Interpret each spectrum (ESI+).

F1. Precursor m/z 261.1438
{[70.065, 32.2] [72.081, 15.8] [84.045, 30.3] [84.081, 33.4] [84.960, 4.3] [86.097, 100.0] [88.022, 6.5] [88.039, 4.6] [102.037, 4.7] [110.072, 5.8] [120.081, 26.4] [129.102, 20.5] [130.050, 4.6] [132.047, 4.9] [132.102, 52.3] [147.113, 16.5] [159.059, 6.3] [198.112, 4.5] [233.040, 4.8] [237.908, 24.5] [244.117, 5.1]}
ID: Ion C11H21N2O5+, likely [M+H]+ of C11H20N2O5; structure open. Estimated probability 0.95. tR 1.4 min.
Fragment ions: 244.117 C11H18NO5+; 198.112 C10H16NO3+; 147.113 C6H15N2O2+; 132.102 C6H14NO2+; 130.050 C5H8NO3+; 129.102 C6H13N2O+; 120.081 C8H10N+; 88.039 C3H6NO2+; 86.097 C5H12N+; 84.081 C5H10N+; 84.045 C4H6NO+; 72.081 C4H10N+; 70.065 C4H8N+
Structure candidates for C11H20N2O5 [M+H]+, most likely first: 7% gamma-Glu-Ile, CCC(C)C(NC(=O)CCC(N)C(=O)O)C(=O)O; 4% gamma-Glutamylleucine, CC(C)CC(NC(=O)CCC(N)C(=O)O)C(=O)O; 89% none of these

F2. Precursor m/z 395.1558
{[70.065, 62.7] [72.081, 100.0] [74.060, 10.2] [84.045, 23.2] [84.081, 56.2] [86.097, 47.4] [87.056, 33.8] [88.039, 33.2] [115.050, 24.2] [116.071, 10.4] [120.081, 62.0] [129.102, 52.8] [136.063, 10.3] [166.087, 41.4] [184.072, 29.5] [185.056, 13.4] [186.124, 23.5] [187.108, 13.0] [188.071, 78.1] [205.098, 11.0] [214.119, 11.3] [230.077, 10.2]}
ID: Ion C17H23N4O7+, likely [M+H]+ of C17H22N4O7; structure open. Estimated probability 0.94. tR 1.0 min.
Fragment ions: 230.077 C8H12N3O5+; 214.119 C9H16N3O3+; 205.098 C11H13N2O2+; 188.071 C11H10NO2+; 187.108 C8H15N2O3+; 186.124 C8H16N3O2+; 185.056 C7H9N2O4+; 184.072 C7H10N3O3+; 166.087 C9H12NO2+; 136.063 C7H8N2O+•; 129.102 C6H13N2O+; 120.081 C8H10N+; 116.071 C5H10NO2+; 115.050 C4H7N2O2+; 88.039 C3H6NO2+; 87.056 C3H7N2O+; 86.097 C5H12N+; 84.081 C5H10N+; 84.045 C4H6NO+; 74.060 C3H8NO+; 72.081 C4H10N+; 70.065 C4H8N+
Structure candidates for C17H22N4O7 [M+H]+, most likely first: 46% Asn-Asp-Phe, NC(=O)CC(N)C(=O)NC(CC(=O)O)C(=O)NC(Cc1ccccc1)C(=O)O; 7% Asp-Asn-Phe, NC(=O)CC(NC(=O)C(N)CC(=O)O)C(=O)NC(Cc1ccccc1)C(=O)O; 47% none of these

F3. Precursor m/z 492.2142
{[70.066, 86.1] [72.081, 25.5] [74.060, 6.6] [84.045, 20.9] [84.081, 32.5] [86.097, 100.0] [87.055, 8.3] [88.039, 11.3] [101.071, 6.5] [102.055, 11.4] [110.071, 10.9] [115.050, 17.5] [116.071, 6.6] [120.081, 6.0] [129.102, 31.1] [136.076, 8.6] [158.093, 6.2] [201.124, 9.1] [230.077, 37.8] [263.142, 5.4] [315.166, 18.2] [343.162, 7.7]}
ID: Ion C19H34N5O8S+, likely [M+H]+ of C19H33N5O8S; structure open. Likely class: Polypeptides. Estimated probability 0.93. tR 2.3 min.
Fragment ions: 343.162 C14H23N4O6+; 315.166 C13H23N4O5+; 230.077 C8H12N3O5+; 201.124 C9H17N2O3+; 158.093 C6H12N3O2+; 136.076 C8H10NO+; 129.102 C6H13N2O+; 120.081 C8H10N+; 116.071 C5H10NO2+; 115.050 C4H7N2O2+; 110.071 C5H8N3+; 102.055 C4H8NO2+; 101.071 C4H9N2O+; 88.039 C3H6NO2+; 87.055 C3H7N2O+; 86.097 C5H12N+; 84.081 C5H10N+; 84.045 C4H6NO+; 74.060 C3H8NO+; 72.081 C4H10N+; 70.066 C4H8N+
Structure candidates for C19H33N5O8S [M+H]+, most likely first: 8% CCC(C)C(NC(=O)C(CC(=O)O)NC(=O)C(N)CC(N)=O)C(=O)NC(CCSC)C(=O)O (in silico); 3% CCC(C)C(NC(=O)C(CC(N)=O)NC(=O)C(N)CC(=O)O)C(=O)NC(CCSC)C(=O)O (in silico); 89% none of these

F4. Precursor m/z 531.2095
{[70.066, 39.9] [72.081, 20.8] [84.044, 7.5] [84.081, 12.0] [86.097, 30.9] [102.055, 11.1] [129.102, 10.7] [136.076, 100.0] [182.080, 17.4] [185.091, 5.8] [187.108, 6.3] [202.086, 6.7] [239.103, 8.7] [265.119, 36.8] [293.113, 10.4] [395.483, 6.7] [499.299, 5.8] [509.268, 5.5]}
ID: Ion C25H31N4O9+, likely [M+H]+ of C25H30N4O9; structure open. Likely class: Polypeptides. Estimated probability 0.96. tR 1.8 min.
Fragment ions: 293.113 C14H17N2O5+; 265.119 C13H17N2O4+; 239.103 C11H15N2O4+; 202.086 C12H12NO2+; 187.108 C8H15N2O3+; 182.080 C9H12NO3+; 136.076 C8H10NO+; 129.102 C6H13N2O+; 102.055 C4H8NO2+; 86.097 C5H12N+; 84.081 C5H10N+; 84.044 C4H6NO+; 72.081 C4H10N+; 70.066 C4H8N+
Structure candidates for C25H30N4O9 [M+H]+, most likely first: 22% NC(Cc1ccc(O)cc1)C(=O)NC(CCC(=O)O)C(=O)NCC(=O)NC(Cc1ccc(O)cc1)C(=O)O (in silico); 78% none of these

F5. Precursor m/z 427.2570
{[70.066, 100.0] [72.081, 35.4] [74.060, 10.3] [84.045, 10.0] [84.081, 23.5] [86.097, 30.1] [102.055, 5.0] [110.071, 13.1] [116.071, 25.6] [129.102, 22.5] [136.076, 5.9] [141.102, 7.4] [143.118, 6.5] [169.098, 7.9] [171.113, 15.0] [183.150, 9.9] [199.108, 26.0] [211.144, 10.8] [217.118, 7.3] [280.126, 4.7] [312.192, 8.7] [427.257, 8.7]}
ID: Ion C20H35N4O6+, likely [M+H]+ of C20H34N4O6; structure open. Estimated probability 0.97. tR 2.4 min.
Fragment ions: 427.257 C20H35N4O6+ precursor; 312.192 C15H26N3O4+; 217.118 C9H17N2O4+; 211.144 C11H19N2O2+; 199.108 C9H15N2O3+; 183.150 C10H19N2O+; 171.113 C8H15N2O2+; 169.098 C8H13N2O2+; 143.118 C7H15N2O+; 141.102 C7H13N2O+; 136.076 C8H10NO+; 129.102 C6H13N2O+; 116.071 C5H10NO2+; 110.071 C5H8N3+; 102.055 C4H8NO2+; 86.097 C5H12N+; 84.081 C5H10N+; 84.045 C4H6NO+; 74.060 C3H8NO+; 72.081 C4H10N+; 70.066 C4H8N+
Structure candidates for C20H34N4O6 [M+H]+, most likely first: 11% CC(C)CC(N)C(=O)N1CCCC1C(=O)NC(C(=O)N1CCCC1C(=O)O)C(C)O (in silico); 7% CCC(C)C(N)C(=O)N1CCCC1C(=O)NC(C(=O)N1CCCC1C(=O)O)C(C)O (in silico); 82% none of these

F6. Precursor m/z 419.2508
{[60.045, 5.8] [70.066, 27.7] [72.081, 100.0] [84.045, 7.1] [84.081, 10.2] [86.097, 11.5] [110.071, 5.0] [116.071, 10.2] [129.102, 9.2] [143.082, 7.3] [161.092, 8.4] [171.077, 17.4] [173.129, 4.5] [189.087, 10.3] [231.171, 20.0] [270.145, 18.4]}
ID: Ion C18H35N4O7+, likely [M+H]+ of C18H34N4O7; structure open. Likely class: Carboxylic acids and derivatives. Estimated probability 0.97. tR 2.3 min.
Fragment ions: 270.145 C12H20N3O4+; 231.171 C11H23N2O3+; 189.087 C7H13N2O4+; 173.129 C8H17N2O2+; 171.077 C7H11N2O3+; 161.092 C6H13N2O3+; 143.082 C6H11N2O2+; 129.102 C6H13N2O+; 116.071 C5H10NO2+; 110.071 C5H8N3+; 86.097 C5H12N+; 84.081 C5H10N+; 84.045 C4H6NO+; 72.081 C4H10N+; 70.066 C4H8N+; 60.045 C2H6NO+
Structure candidates for C18H34N4O7 [M+H]+, most likely first: 22% CC(C)CC(NC(=O)C(NC(=O)C(NC(=O)C(N)CO)C(C)O)C(C)C)C(=O)O; 3% CCC(C)C(NC(=O)C(NC(=O)C(NC(=O)C(N)CO)C(C)O)C(C)C)C(=O)O (in silico); 75% none of these

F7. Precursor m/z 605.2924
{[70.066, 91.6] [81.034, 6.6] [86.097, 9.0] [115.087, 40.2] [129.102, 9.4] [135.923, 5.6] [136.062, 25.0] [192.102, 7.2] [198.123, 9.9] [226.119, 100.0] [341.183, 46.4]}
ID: Ion C28H41N6O9+, likely [M+H]+ of C28H40N6O9; structure open. Estimated probability 0.96. tR 1.9 min.
Fragment ions: 226.119 C10H16N3O3+; 198.123 C9H16N3O2+; 192.102 C11H14NO2+; 136.062 C5H6N5+; 129.102 C6H13N2O+; 115.087 C5H11N2O+; 86.097 C5H12N+; 81.034 C5H5O+; 70.066 C4H8N+
Structure candidates for C28H40N6O9 [M+H]+, most likely first: 8% CC(O)C(N)C(=O)NC(Cc1ccc(O)cc1)C(=O)N1CCCC1C(=O)NC(CCC(N)=O)C(=O)N1CCCC1C(=O)O (in silico); 4% CC(O)C(NC(=O)C(N)Cc1ccc(O)cc1)C(=O)N1CCCC1C(=O)NC(CCC(N)=O)C(=O)N1CCCC1C(=O)O (in silico); 88% none of these

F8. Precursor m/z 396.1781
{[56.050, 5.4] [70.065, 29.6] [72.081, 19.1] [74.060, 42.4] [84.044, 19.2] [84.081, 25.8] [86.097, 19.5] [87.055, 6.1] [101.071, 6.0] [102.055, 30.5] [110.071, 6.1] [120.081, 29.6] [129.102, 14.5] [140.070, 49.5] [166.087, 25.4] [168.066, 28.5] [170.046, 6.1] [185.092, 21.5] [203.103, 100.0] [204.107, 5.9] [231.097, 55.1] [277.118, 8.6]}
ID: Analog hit: Glu-Val-Phe | CC(C)C(NC(=O)C(N)CCC(=O)O)C(=O)NC(Cc1ccccc1)C(=O)O | [M+H]+ | delta +1.9793 | +O -CH2. 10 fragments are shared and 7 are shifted. Formula C18H25N3O7, [M+H]+. The formula is firmer than the structure. tR 1.7 min.
Fragment ions: 231.097 C9H15N2O5+; 203.103 C8H15N2O4+; 185.092 C8H13N2O3+; 168.066 C8H10NO3+; 166.087 C9H12NO2+; 140.070 C7H10NO2+; 129.102 C6H13N2O+; 120.081 C8H10N+; 110.071 C5H8N3+; 102.055 C4H8NO2+; 87.055 C3H7N2O+; 86.097 C5H12N+; 84.081 C5H10N+; 84.044 C4H6NO+; 74.060 C3H8NO+; 72.081 C4H10N+; 70.065 C4H8N+; 56.050 C3H6N+

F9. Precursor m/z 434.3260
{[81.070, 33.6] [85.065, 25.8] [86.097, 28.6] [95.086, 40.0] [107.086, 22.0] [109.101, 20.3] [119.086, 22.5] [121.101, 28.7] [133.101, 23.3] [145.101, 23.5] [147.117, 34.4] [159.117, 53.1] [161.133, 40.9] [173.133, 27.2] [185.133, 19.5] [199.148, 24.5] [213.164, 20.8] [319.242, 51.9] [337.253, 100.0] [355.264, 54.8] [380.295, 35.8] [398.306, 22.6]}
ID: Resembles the [M+H-H2O]+ spectrum of Thr-bMCA (CC(O)C(NC(=O)CCC(C)C1CCC2C3C(O)C(O)C4CC(O)CCC4(C)C3CCC12C)C(=O)O, m/z 492.3320); the precursor differs by -C2H2O2. (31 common, 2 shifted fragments) That gives C26H44NO4+. Treat the relationship as a lead only. tR 3.6 min.
Fragment ions: 398.306 C26H40NO2+; 380.295 C26H38NO+; 355.264 C24H35O2+; 337.253 C24H33O+; 319.242 C24H31+; 213.164 C16H21+; 199.148 C15H19+; 185.133 C14H17+; 173.133 C13H17+; 161.133 C12H17+; 159.117 C12H15+; 147.117 C11H15+; 145.101 C11H13+; 133.101 C10H13+; 121.101 C9H13+; 119.086 C9H11+; 109.101 C8H13+; 95.086 C7H11+; 81.070 C6H9+

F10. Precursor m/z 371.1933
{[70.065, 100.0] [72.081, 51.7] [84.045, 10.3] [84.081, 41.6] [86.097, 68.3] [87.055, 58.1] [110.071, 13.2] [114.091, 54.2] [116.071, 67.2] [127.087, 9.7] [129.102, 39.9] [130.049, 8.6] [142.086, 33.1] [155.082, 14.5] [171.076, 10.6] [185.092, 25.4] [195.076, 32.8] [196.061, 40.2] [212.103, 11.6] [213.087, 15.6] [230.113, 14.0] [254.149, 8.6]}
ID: Ion C16H27N4O6+, likely [M+H]+ of C16H26N4O6; structure open. Estimated probability 0.98. tR 1.8 min.
Fragment ions: 254.149 C12H20N3O3+; 230.113 C9H16N3O4+; 213.087 C9H13N2O4+; 212.103 C9H14N3O3+; 196.061 C9H10NO4+; 195.076 C9H11N2O3+; 185.092 C8H13N2O3+; 171.076 C7H11N2O3+; 155.082 C7H11N2O2+; 142.086 C7H12NO2+; 130.049 C5H8NO3+; 129.102 C6H13N2O+; 127.087 C6H11N2O+; 116.071 C5H10NO2+; 114.091 C6H12NO+; 110.071 C5H8N3+; 87.055 C3H7N2O+; 86.097 C5H12N+; 84.081 C5H10N+; 84.045 C4H6NO+; 72.081 C4H10N+; 70.065 C4H8N+
Structure candidates for C16H26N4O6 [M+H]+, most likely first: 10% CC(=O)NC(C(=O)NC(CC(N)=O)C(=O)N1CCCC1C(=O)O)C(C)C (in silico); 90% none of these

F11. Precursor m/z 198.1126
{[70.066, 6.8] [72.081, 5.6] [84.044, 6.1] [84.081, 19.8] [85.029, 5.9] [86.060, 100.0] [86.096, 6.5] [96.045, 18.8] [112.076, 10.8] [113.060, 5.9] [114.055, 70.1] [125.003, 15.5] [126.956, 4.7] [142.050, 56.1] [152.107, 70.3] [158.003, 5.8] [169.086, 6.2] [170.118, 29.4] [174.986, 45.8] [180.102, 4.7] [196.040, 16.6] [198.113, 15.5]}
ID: Best ion formula, uncertain: C10H16NO3+. Estimated probability 0.65. tR 1.0 min.
Fragment ions: 198.113 C10H16NO3+ precursor; 180.102 C10H14NO2+; 170.118 C9H16NO2+; 169.086 C9H13O3+; 152.107 C9H14NO+; 142.050 C6H8NO3+; 114.055 C5H8NO2+; 113.060 C6H9O2+; 112.076 C6H10NO+; 96.045 C5H6NO+; 86.096 C5H12N+; 86.060 C4H8NO+; 85.029 C4H5O2+; 84.081 C5H10N+; 84.044 C4H6NO+; 72.081 C4H10N+; 70.066 C4H8N+

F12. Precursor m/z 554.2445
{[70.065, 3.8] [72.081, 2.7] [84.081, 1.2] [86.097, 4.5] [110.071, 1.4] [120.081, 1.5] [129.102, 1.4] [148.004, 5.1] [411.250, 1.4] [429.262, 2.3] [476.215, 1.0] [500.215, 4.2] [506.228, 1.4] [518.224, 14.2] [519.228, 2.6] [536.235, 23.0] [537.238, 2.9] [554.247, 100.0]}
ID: Ion C27H34FN7O3P+; neutral C27H33FN7O3P, RDBE 15; structure open. tR 3.6 min.
Fragment ions: 554.247 C27H34FN7O3P+ precursor; 120.081 C8H10N+; 110.071 C5H8N3+; 86.097 C5H12N+; 84.081 C5H10N+; 72.081 C4H10N+; 70.065 C4H8N+

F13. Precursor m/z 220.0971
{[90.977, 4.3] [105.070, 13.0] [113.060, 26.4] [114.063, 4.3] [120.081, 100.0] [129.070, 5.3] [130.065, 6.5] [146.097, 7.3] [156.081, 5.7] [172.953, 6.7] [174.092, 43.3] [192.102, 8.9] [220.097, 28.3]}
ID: The ion is C12H14NO3+. Estimated probability 1.00. tR 2.9 min.
Fragment ions: 220.097 C12H14NO3+ precursor; 192.102 C11H14NO2+; 174.092 C11H12NO+; 156.081 C11H10N+; 146.097 C10H12N+; 130.065 C9H8N+; 129.070 C10H9+; 120.081 C8H10N+; 113.060 C6H9O2+; 105.070 C8H9+

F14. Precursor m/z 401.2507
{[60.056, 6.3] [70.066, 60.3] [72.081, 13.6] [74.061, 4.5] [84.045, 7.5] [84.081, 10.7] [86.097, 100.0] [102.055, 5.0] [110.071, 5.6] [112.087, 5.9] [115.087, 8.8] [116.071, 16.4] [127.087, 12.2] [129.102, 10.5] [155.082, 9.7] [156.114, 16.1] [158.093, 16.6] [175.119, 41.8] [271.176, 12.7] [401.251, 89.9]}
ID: Best ion formula, uncertain: C17H33N6O5+. Estimated probability 0.57. tR 1.0 min.
Fragment ions: 401.251 C17H33N6O5+ precursor; 271.176 C12H23N4O3+; 175.119 C6H15N4O2+; 158.093 C6H12N3O2+; 156.114 C7H14N3O+; 155.082 C7H11N2O2+; 129.102 C6H13N2O+; 127.087 C6H11N2O+; 116.071 C5H10NO2+; 115.087 C5H11N2O+; 112.087 C5H10N3+; 110.071 C5H8N3+; 102.055 C4H8NO2+; 86.097 C5H12N+; 84.081 C5H10N+; 84.045 C4H6NO+; 74.061 C3H8NO+; 72.081 C4H10N+; 70.066 C4H8N+

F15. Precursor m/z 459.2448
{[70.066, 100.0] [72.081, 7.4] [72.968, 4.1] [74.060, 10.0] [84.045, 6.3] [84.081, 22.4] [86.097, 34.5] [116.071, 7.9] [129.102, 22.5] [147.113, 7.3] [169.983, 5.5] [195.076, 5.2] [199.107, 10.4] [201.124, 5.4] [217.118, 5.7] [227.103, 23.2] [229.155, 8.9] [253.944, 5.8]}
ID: Ion C20H35N4O8+, likely [M+H]+ of C20H34N4O8; structure open. Estimated probability 0.94. tR 1.7 min.
Fragment ions: 229.155 C11H21N2O3+; 227.103 C10H15N2O4+; 217.118 C9H17N2O4+; 201.124 C9H17N2O3+; 199.107 C9H15N2O3+; 169.983 C4N3O5+; 147.113 C6H15N2O2+; 129.102 C6H13N2O+; 116.071 C5H10NO2+; 86.097 C5H12N+; 84.081 C5H10N+; 84.045 C4H6NO+; 74.060 C3H8NO+; 72.081 C4H10N+; 70.066 C4H8N+
Structure candidates for C20H34N4O8 [M+H]+, most likely first: 11% CCC(C)C(NC(=O)C1CCCN1C(=O)C(CCC(=O)O)NC(=O)C(N)C(C)O)C(=O)O (in silico); 3% CC(C)CC(NC(=O)C1CCCN1C(=O)C(CCC(=O)O)NC(=O)C(N)C(C)O)C(=O)O (in silico); 86% none of these

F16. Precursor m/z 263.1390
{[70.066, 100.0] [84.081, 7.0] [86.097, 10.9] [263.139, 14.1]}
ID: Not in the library, but it fragments like H-Leu-Phe-OH (CC(C)CC(N)C(=O)NC(Cc1ccccc1)C(=O)O) offset by -16.0313 = -CH4. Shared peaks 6, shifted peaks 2. Likely C14H18N2O3, observed as [M+H]+. The link is tentative. tR 1.2 min.
Fragment ions: 263.139 C14H19N2O3+ precursor; 86.097 C5H12N+; 84.081 C5H10N+; 70.066 C4H8N+

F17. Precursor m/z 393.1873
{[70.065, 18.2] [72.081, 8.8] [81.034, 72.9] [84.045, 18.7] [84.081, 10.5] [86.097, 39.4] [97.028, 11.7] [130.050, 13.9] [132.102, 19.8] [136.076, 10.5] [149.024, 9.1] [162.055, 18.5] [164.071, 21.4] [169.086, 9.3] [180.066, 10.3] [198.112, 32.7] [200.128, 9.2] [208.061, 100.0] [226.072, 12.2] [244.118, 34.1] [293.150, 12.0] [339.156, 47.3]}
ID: Ion C16H29N2O9+, likely [M+H]+ of C16H28N2O9; structure open. Likely class: Carboxylic acids and derivatives. Estimated probability 0.92. tR 1.2 min.
Fragment ions: 339.156 C16H23N2O6+; 293.150 C15H21N2O4+; 244.118 C11H18NO5+; 208.061 C10H10NO4+; 200.128 C10H18NO3+; 198.112 C10H16NO3+; 180.066 C9H10NO3+; 169.086 C9H13O3+; 164.071 C9H10NO2+; 162.055 C9H8NO2+; 149.024 C8H5O3+; 136.076 C8H10NO+; 132.102 C6H14NO2+; 130.050 C5H8NO3+; 97.028 C5H5O2+; 86.097 C5H12N+; 84.081 C5H10N+; 84.045 C4H6NO+; 81.034 C5H5O+; 72.081 C4H10N+; 70.065 C4H8N+

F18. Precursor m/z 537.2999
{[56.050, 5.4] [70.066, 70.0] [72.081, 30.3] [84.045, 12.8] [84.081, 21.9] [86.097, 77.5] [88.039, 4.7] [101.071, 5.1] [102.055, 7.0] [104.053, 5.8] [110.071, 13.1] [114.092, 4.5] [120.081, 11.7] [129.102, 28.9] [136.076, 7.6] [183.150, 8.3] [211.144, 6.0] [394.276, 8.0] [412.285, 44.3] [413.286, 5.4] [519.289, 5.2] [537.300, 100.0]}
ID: The ion is C28H45N2O6S+. This ion alone may not settle the call. Estimated probability 0.92. tR 3.3 min.
Fragment ions: 537.300 C28H45N2O6S+ precursor; 519.289 C28H43N2O5S+; 412.285 C26H38NO3+; 394.276 C26H36NO2+; 211.144 C11H19N2O2+; 183.150 C10H19N2O+; 136.076 C8H10NO+; 129.102 C6H13N2O+; 120.081 C8H10N+; 114.092 C6H12NO+; 104.053 C4H10NS+; 102.055 C4H8NO2+; 101.071 C4H9N2O+; 88.039 C3H6NO2+; 86.097 C5H12N+; 84.081 C5H10N+; 84.045 C4H6NO+; 72.081 C4H10N+; 70.066 C4H8N+; 56.050 C3H6N+

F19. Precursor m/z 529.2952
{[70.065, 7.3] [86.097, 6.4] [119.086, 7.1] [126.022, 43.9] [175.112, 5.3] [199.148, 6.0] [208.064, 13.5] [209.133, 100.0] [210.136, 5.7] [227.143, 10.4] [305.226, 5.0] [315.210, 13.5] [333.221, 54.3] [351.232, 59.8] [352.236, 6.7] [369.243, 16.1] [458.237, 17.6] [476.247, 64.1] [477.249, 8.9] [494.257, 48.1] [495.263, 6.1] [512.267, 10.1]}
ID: Ion C26H45N2O7S+, likely [M+NH4]+ of C26H41NO7S; structure open. Likely class: Steroids and steroid derivatives. Estimated probability 0.96. tR 3.6 min.
Fragment ions: 512.267 C26H42NO7S+; 494.257 C26H40NO6S+; 476.247 C26H38NO5S+; 458.237 C26H36NO4S+; 227.143 C16H19O+; 208.064 C7H14NO4S+; 199.148 C15H19+; 175.112 C12H15O+; 126.022 C2H8NO3S+; 119.086 C9H11+; 86.097 C5H12N+; 70.065 C4H8N+

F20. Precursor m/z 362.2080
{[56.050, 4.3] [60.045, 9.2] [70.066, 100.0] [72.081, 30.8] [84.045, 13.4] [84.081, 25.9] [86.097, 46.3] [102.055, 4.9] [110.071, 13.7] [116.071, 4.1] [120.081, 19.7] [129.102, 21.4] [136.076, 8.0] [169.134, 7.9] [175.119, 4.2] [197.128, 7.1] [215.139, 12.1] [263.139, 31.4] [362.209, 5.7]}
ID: Ion C19H28N3O4+, likely [M+H]+ of C19H27N3O4; structure open. Estimated probability 0.77. tR 2.8 min.
Fragment ions: 362.209 C19H28N3O4+ precursor; 263.139 C14H19N2O3+; 215.139 C10H19N2O3+; 197.128 C10H17N2O2+; 169.134 C9H17N2O+; 136.076 C8H10NO+; 129.102 C6H13N2O+; 120.081 C8H10N+; 116.071 C5H10NO2+; 110.071 C5H8N3+; 102.055 C4H8NO2+; 86.097 C5H12N+; 84.081 C5H10N+; 84.045 C4H6NO+; 72.081 C4H10N+; 70.066 C4H8N+; 60.045 C2H6NO+; 56.050 C3H6N+
Structure candidates for C19H27N3O4 [M+H]+, most likely first: 9% Pro-Phe-Val, CC(C)C(NC(=O)C(Cc1ccccc1)NC(=O)C1CCCN1)C(=O)O; 3% Phe-Pro-Val, CC(C)C(NC(=O)C1CCCN1C(=O)C(N)Cc1ccccc1)C(=O)O; 88% none of these
